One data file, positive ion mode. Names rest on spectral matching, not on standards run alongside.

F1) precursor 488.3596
strong (>30%): 277.2139 359.2062 [C18H31O7+] 471.3300 [C26H47O7+] 472.3296 [C25H46NO7+]
medium (5-30%): 91.0498 121.0674 271.1540 [C14H23O5+] 278.2159 299.2506 321.2333 360.2043 361.2055 473.3487
weak (<5%): 315.1775 [C16H27O6+] 488.3639
Identity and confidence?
Ion formula C26H50NO7+; adduct and structure open. Retention time: 24.0 min.

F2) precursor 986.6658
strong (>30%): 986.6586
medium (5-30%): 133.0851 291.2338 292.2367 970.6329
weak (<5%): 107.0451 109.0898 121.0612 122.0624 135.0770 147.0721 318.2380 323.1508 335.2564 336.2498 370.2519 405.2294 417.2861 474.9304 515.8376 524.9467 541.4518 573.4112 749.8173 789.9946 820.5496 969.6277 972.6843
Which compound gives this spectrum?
Not annotated. Retention time: 24.8 min.

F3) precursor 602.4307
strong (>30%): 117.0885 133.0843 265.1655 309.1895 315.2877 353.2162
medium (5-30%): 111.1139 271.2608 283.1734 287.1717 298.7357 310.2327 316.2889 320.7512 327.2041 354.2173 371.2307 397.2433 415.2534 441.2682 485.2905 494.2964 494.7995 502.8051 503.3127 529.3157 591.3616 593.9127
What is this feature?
Not annotated. Retention time: 24.9 min.

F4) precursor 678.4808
strong (>30%): 661.4507 [C35H65O11+] 678.4756 [C35H68NO11+ (precursor)]
medium (5-30%): 291.2283 [C19H31O2+] 662.4508 [C34H64NO11+]
weak (<5%): 121.0650 [C8H9O+] 133.0863 [C6H13O3+] 309.1921 335.2521 535.3090 [C26H47O11+] 663.4480 675.5004 676.5025
What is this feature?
Ion formula C35H68NO11+; adduct and structure open. Retention time: 25.0 min.

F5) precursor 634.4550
strong (>30%): 617.4227 [C33H61O10+] 634.4482 [C33H64NO10+ (precursor)]
medium (5-30%): 121.0621 291.2289 [C19H31O2+] 335.2558 [C21H35O3+] 491.2826 [C24H43O10+] 618.4238 619.4276
weak (<5%): 133.0856 [C6H13O3+] 310.2314 492.2842 614.4434 631.4775
What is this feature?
Ion formula C33H64NO10+; adduct and structure open. Retention time: 25.1 min.

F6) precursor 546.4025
strong (>30%): 291.2316 [C19H31O2+] 403.2332 [C20H35O8+] 529.3711 [C29H53O8+] 546.3967 [C29H56NO8+ (precursor)]
medium (5-30%): 133.0844 292.2391 315.1758 [C16H27O6+] 335.2589 404.2342 526.4026 530.3700 [C28H52NO8+] 531.3818
weak (<5%): 121.0666 359.2006 [C18H31O7+]
What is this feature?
Ion formula C29H56NO8+; adduct and structure open. Retention time: 25.3 min.

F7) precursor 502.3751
strong (>30%): 291.2310 359.2052 [C18H31O7+] 485.3444 [C27H49O7+]
medium (5-30%): 121.0624 133.0848 271.1536 [C14H23O5+] 292.2322 315.1768 [C16H27O6+] 335.2547 360.2069 486.3487 502.3708 [C27H52NO7+ (precursor)]
What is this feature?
Likely formula C27H48O7 ([M+NH4]+, ion C27H52NO7+). Retention time: 25.8 min.
Ranked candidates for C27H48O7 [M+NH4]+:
0.16 CCCCCCC(C)(C)c1ccc(OCCOCCOCCOCCOCCOCCO)cc1
0.04 CCCCCCCCCc1ccc(OCCOCCOCCOCCOCCOCCO)cc1
0.80 other

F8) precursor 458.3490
strong (>30%): 315.1794 [C16H27O6+]
medium (5-30%): 121.0633 [C8H9O+] 133.0853 291.2299 316.1832 441.3192 [C25H45O6+] 442.3211
What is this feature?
Likely formula C25H44O6 ([M+NH4]+, ion C25H48NO6+). Retention time: 26.0 min.
Ranked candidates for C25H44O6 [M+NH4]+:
0.26 CCCCCCC(C)(C)c1ccc(OCCOCCOCCOCCOCCO)cc1
0.11 CCCCCCCCCc1ccc(OCCOCCOCCOCCOCCO)cc1
0.04 CCCCCC(C)(CC)c1ccc(OCCOCCOCCOCCOCCO)cc1
0.59 other

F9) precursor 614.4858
strong (>30%): 597.4539 [C31H65O10+] 598.4570 614.4816 [C31H68NO10+ (precursor)]
medium (5-30%): 133.0838 [C6H13O3+] 315.2887 [C19H39O3+] 415.2519 [C18H39O10+] 416.2539 599.4616
weak (<5%): 271.2621 [C17H35O2+] 371.2241 [C16H35O9+] 595.4388 612.4667
What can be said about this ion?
Likely formula C31H64O10 ([M+NH4]+, ion C31H68NO10+). Likely class: Organooxygen compounds. Retention time: 26.2 min.
Ranked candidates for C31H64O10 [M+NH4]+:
0.30 CCCCCCCCCCCCCOCCOCCOCCOCCOCCOCCOCCOCCOCCO
0.07 CC(C)CCCCCCCCCCOCCOCCOCCOCCOCCOCCOCCOCCOCCO
0.06 CCCCCCCCCCC(C)COCCOCCOCCOCCOCCOCCOCCOCCOCCO
0.57 other

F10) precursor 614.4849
strong (>30%): 415.2506 [C18H39O10+] 597.4532 [C31H65O10+] 598.4578 614.4799
medium (5-30%): 133.0845 [C6H13O3+] 315.2858 [C19H39O3+] 416.2543 599.4589
weak (<5%): 309.1895 [C14H29O7+] 327.1994 [C14H31O8+] 371.2253 [C16H35O9+] 553.4286 [C29H61O9+]
Identity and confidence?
Likely formula C31H64O10 ([M+NH4]+, ion C31H68NO10+). Likely class: Organooxygen compounds. Retention time: 26.8 min.
Ranked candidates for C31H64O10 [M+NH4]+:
0.30 CCCCCCCCCCCCCOCCOCCOCCOCCOCCOCCOCCOCCOCCO
0.07 CC(C)CCCCCCCCCCOCCOCCOCCOCCOCCOCCOCCOCCOCCO
0.06 CCCCCCCCCCC(C)COCCOCCOCCOCCOCCOCCOCCOCCOCCO
0.57 other

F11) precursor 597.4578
strong (>30%): 583.4382 [C30H63O10+]
medium (5-30%): 133.0835 [C6H13O3+] 301.2706 [C18H37O3+] 371.2258 [C16H35O9+] 415.2500 [C18H39O10+] 539.4100 [C28H59O9+] 584.4399
weak (<5%): 309.1887 [C14H29O7+] 495.3875 [C26H55O8+]
What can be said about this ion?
Ion formula C31H65O10+; adduct and structure open. Another ion of the same compound would help confirm this. Retention time: 26.9 min.

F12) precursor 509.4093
strong (>30%): 133.0864 177.1127 327.2005 [C14H31O8+] 495.3870 [C26H55O8+]
medium (5-30%): 89.0549 111.1141 117.0884 169.1937 [C12H25+] 283.1735 [C12H27O7+] 301.2719 [C18H37O3+] 407.3342 [C22H47O6+] 451.3595 [C24H51O7+] 496.3876
weak (<5%): 113.1294 127.1448
Which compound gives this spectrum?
Likely formula C27H56O8 ([M+H]+, ion C27H57O8+). Retention time: 27.2 min.

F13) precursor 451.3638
strong (>30%): 283.1743 [C12H27O7+]
medium (5-30%): 89.0533 111.1112 113.1321 [C8H17+] 133.0813 284.1768 301.2710 [C18H37O3+] 407.3355 [C22H47O6+] 451.3627 [C24H51O7+ (precursor)]
weak (<5%): 177.1053
Which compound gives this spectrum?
Likely formula C24H50O7 ([M+H]+, ion C24H51O7+). Retention time: 27.2 min.
Ranked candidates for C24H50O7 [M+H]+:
0.38 Hexaethylene glycol monododecyl ether, CCCCCCCCCCCCOCCOCCOCCOCCOCCOCCO
0.04 CC(C)CC(C)CC(CC(C)C)OCCOCCOCCOCCOCCOCCO
0.04 CCCCCCCC(CCCC)OCCOCCOCCOCCOCCOCCO
0.04 CCCCCCCCOCCOCCOCCOCCOCCOCCCCCCO
0.50 other

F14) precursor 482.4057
strong (>30%): 283.1731 [C12H27O7+] 465.3756 [C25H53O7+]
medium (5-30%): 133.0837 284.1779 466.3813
weak (<5%): 315.2872
Identity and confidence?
Likely formula C25H52O7 ([M+NH4]+, ion C25H56NO7+). Likely class: Organooxygen compounds. Retention time: 27.3 min.
Ranked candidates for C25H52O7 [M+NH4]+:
0.30 CCCCCCCCCCCCCOCCOCCOCCOCCOCCOCCO
0.06 CCCCCCCCCCCC(C)OCCOCCOCCOCCOCCOCCO (in silico)
0.03 CCCCCCC(CCCCC)COCCOCCOCCOCCOCCOCCO
0.61 other

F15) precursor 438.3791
strong (>30%): 421.3507 [C23H49O6+]
medium (5-30%): 133.0843 422.3533
weak (<5%): 239.1471 [C10H23O6+] 315.2899 377.3279 [C21H45O5+]
Annotation?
Likely formula C23H48O6 ([M+NH4]+, ion C23H52NO6+). Retention time: 27.3 min.
Ranked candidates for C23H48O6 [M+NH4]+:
0.27 2-[2-[2-[2-(2-tridecoxyethoxy)ethoxy]ethoxy]ethoxy]ethanol, CCCCCCCCCCCCCOCCOCCOCCOCCOCCO
0.03 CCCCCCCCCCC(C)COCCOCCOCCOCCOCCO (in silico)
0.70 other

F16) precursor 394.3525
strong (>30%): 133.0841 377.3231 [C21H45O5+]
medium (5-30%): 107.0696 [C4H11O3+] 134.0909 151.0926 177.1082 195.1230 [C8H19O5+] 378.3245
weak (<5%): 89.0563 379.3275
Best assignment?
Likely formula C21H44O5 ([M+NH4]+, ion C21H48NO5+). Likely class: Organooxygen compounds. Retention time: 27.9 min.
Ranked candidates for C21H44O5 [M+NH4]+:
0.24 2-[2-[2-(2-tridecoxyethoxy)ethoxy]ethoxy]ethanol, CCCCCCCCCCCCCOCCOCCOCCOCCO
0.10 2-[2-[2-[2-(11-methyldodecoxy)ethoxy]ethoxy]ethoxy]ethanol, CC(C)CCCCCCCCCCOCCOCCOCCOCCO
0.03 CCCCCCCCCC(C)CCOCCOCCOCCOCCO (in silico)
0.63 other

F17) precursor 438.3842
strong (>30%): 133.0847 421.3503 [C23H49O6+]
medium (5-30%): 134.0877 151.0951 [C6H15O4+] 177.1125 422.3528
weak (<5%): 89.0551
Annotation?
Likely formula C23H48O6 ([M+NH4]+, ion C23H52NO6+). Retention time: 28.5 min.
Ranked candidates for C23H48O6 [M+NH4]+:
0.20 2-[2-[2-[2-(2-tridecoxyethoxy)ethoxy]ethoxy]ethoxy]ethanol, CCCCCCCCCCCCCOCCOCCOCCOCCOCCO
0.03 CCCCCCCCCCC(C)COCCOCCOCCOCCOCCO (in silico)
0.77 other

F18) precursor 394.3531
strong (>30%): 133.0846 377.3243 [C21H45O5+]
medium (5-30%): 89.0554 107.0676 134.0865 151.0963 [C6H15O4+] 177.1147 195.1263 378.3265
Best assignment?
Likely formula C21H44O5 ([M+NH4]+, ion C21H48NO5+). Retention time: 28.5 min.
Ranked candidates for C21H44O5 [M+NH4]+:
0.24 2-[2-[2-(2-tridecoxyethoxy)ethoxy]ethoxy]ethanol, CCCCCCCCCCCCCOCCOCCOCCOCCO
0.10 2-[2-[2-[2-(11-methyldodecoxy)ethoxy]ethoxy]ethoxy]ethanol, CC(C)CCCCCCCCCCOCCOCCOCCOCCO
0.03 CCCCCCCCCC(C)CCOCCOCCOCCOCCO (in silico)
0.63 other

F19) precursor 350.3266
strong (>30%): 133.0850 151.0953 [C6H15O4+] 333.2971 [C19H41O4+]
medium (5-30%): 89.0556 107.0682 [C4H11O3+] 152.0988 334.2951 [C18H40NO4+]
weak (<5%): 127.1460 [C9H19+]
Annotation?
Likely formula C19H40O4 ([M+NH4]+, ion C19H44NO4+). Retention time: 28.7 min.
Ranked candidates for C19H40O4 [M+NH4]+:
0.10 2-[2-(2-tridecoxyethoxy)ethoxy]ethanol, CCCCCCCCCCCCCOCCOCCOCCO
0.04 2-[2-[2-(11-methyldodecoxy)ethoxy]ethoxy]ethanol, CC(C)CCCCCCCCCCOCCOCCOCCO
0.86 other

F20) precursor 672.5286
strong (>30%): 655.4942 [C34H71O11+] 672.5218 [C34H74NO11+ (precursor)]
medium (5-30%): 285.2769 [C18H37O2+] 329.3027 [C20H41O3+] 459.2752 [C20H43O11+] 656.4971
weak (<5%): 133.0845 [C6H13O3+] 309.1910 [C14H29O7+] 460.2790 611.4620 657.4990 670.5105
What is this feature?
Ion formula C34H74NO11+; adduct and structure open. Retention time: 30.1 min.

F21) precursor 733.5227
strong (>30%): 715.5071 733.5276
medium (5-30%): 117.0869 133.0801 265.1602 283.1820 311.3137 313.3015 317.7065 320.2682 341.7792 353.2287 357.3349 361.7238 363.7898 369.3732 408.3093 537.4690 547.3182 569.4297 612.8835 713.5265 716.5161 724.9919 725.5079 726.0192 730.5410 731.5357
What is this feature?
Not annotated. Retention time: 31.4 min.

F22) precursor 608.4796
strong (>30%): 309.2762 [C20H37O2+]
medium (5-30%): 310.2803 591.4407 [C32H63O9+]
weak (<5%): 592.4495
What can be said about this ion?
Likely formula C32H62O9 ([M+NH4]+, ion C32H66NO9+). Retention time: 31.5 min.
Ranked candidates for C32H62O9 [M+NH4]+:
0.16 CCCCCCCCC=CCCCCCCCC(=O)OCCOCCOCCOCCOCCOCCOCCO (in silico)
0.84 other

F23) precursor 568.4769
strong (>30%): 551.4496 [C30H63O8+] 552.4505
medium (5-30%): 133.0818 143.1063 [C8H15O2+] 313.3070 327.2028 [C14H31O8+] 357.3378 463.3974 [C26H55O6+] 507.4353 553.4375 566.4634 568.4733 [C30H66NO8+ (precursor)]
weak (<5%): 283.1642 309.1773 328.1996 358.3343
Which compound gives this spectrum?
Likely formula C30H62O8 ([M+NH4]+, ion C30H66NO8+). Retention time: 33.0 min.
Ranked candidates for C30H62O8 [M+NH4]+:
0.52 CCCCCCCCCCCCCCCCOCCOCCOCCOCCOCCOCCOCCO
0.04 CCCCCCCCC(CCCCCC)COCCOCCOCCOCCOCCOCCOCCO
0.44 other

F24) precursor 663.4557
strong (>30%): 327.0761 383.1397 [C22H24O4P+] 439.2021 [C26H32O4P+] 607.3871 [C38H56O4P+] 608.3902 663.4526 [C42H64O4P+ (precursor)]
medium (5-30%): 328.0781 384.1386 440.2055 495.2656 [C30H40O4P+] 496.2617 551.3217 552.3206 609.4000 [C38H58O4P+]
weak (<5%): 283.2651 661.4813
Which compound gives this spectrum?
Tentative: Tris(2,4-di-tert-butylphenyl)phosphate (C42H63O4P, [M+H]+), CC(C)(C)c1ccc(OP(=O)(Oc2ccc(C(C)(C)C)cc2C(C)(C)C)Oc2ccc(C(C)(C)C)cc2C(C)(C)C)c(C(C)(C)C)c1, or a close isomer. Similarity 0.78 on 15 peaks. Retention time: 33.8 min.

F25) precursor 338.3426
strong (>30%): 303.3042 [C22H39+] 321.3132 [C22H41O+] 338.3405 [C22H44NO+ (precursor)]
medium (5-30%): 95.0813 100.0724 304.3094 322.3156
weak (<5%): 91.0537 [C7H7+] 97.1002 [C7H13+] 107.0857 [C8H11+] 109.1047 111.1139 114.0884 121.0937 125.1069 128.1096 135.1157 [C10H15+] 139.1414 149.1345 268.2687 282.2779 [C18H36NO+] 296.3127
What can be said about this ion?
Ion formula C22H44NO+; adduct and structure open. Retention time: 34.2 min.

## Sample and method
Species: Streptomyces
Acquired on: micrOTOF-Q II
Preparation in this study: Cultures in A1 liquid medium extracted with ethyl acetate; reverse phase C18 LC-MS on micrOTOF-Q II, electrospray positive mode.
Insecticidal activity class: A
Medium: A1 liquid medium
Method: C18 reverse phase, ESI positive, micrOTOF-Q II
Extract: ethyl acetate
Material: bacterial culture extract
Project: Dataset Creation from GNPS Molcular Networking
